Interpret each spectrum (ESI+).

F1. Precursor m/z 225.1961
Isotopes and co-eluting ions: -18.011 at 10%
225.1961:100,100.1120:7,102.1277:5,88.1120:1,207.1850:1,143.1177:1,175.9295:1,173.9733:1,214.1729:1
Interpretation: [M+H]+ of C13H24N2O: Dicyclohexylurea, O=C(NC1CCCCC1)NC1CCCCC1. (p = 0.92). Observed at 14.3 min. CE 21.
Assigned peaks: m/z 88.1120 C5H14N+ | m/z 100.1120 C6H14N+ from *NC1CCCCC1 | m/z 102.1277 C6H16N+ | m/z 143.1177 C7H15N2O+ from *NC(=O)NC1CCCCC1 | m/z 207.1850 C13H23N2+ loss of H2O | m/z 225.1961 C13H25N2O+ precursor
Ranked candidates for C13H24N2O [M+H]+: Dicyclohexylurea, O=C(NC1CCCCC1)NC1CCCCC1 0.92 | other 0.08

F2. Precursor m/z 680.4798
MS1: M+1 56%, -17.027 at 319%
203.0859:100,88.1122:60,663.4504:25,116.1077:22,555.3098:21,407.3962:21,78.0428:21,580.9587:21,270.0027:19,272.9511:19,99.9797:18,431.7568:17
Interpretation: The ion is C42H67NO4P+. Another ion of the same compound would help confirm this. (p = 0.97). Observed at 14.2 min. CE 21.
Assigned peaks: m/z 203.0859 C16H11+

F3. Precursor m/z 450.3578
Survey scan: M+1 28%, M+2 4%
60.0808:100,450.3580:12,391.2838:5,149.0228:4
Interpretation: The ion is C27H48NO4+. (p = 0.97). Observed at 14.3 min. CE 21.
Assigned peaks: m/z 60.0808 C3H10N+ | m/z 149.0228 C8H5O3+ | m/z 391.2838 C24H39O4+ loss of C3H9N | m/z 450.3580 C27H48NO4+ precursor

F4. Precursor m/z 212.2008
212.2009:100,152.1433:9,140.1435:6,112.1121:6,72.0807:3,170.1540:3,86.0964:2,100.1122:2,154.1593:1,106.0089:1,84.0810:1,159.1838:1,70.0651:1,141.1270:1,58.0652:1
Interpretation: The ion is C13H26NO+. (p = 0.99). Observed at 14.2 min. CE 21.
Assigned peaks: m/z 58.0652 C3H8N+ | m/z 70.0651 C4H8N+ | m/z 72.0807 C4H10N+ | m/z 84.0810 C5H10N+ | m/z 86.0964 C5H12N+ | m/z 100.1122 C6H14N+ | m/z 112.1121 C7H14N+ | m/z 140.1435 C9H18N+ loss of C4H8O | m/z 141.1270 C9H17O+ loss of C4H9N | m/z 152.1433 C10H18N+ loss of C3H8O | m/z 154.1593 C10H20N+ loss of C3H6O | m/z 170.1540 C10H20NO+ loss of C3H6 | m/z 212.2009 C13H26NO+ precursor

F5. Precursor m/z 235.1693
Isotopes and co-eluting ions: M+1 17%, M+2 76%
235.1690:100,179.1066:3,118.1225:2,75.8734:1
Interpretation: The ion is C15H23O2+. (p = 0.92). Observed at 14.3 min. CE 21.
Assigned peaks: m/z 179.1066 C11H15O2+ loss of C4H8 | m/z 235.1690 C15H23O2+ precursor

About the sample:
Organism: Homo sapiens; human cytomegalovirus
Mass spectrometer: Thermo Orbitrap Exploris 240
Preparation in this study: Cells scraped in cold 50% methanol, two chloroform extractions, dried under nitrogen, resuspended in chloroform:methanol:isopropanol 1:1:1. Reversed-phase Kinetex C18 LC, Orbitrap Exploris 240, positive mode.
Run details: material: cultured primary fibroblast cells; method: positive mode, reversed phase C18; strain: primary human foreskin fibroblasts (HFF); time: 72 hours post infection; dose: 100 ug/mL; treatment: HCMV infection with phosphonoacetic acid
Data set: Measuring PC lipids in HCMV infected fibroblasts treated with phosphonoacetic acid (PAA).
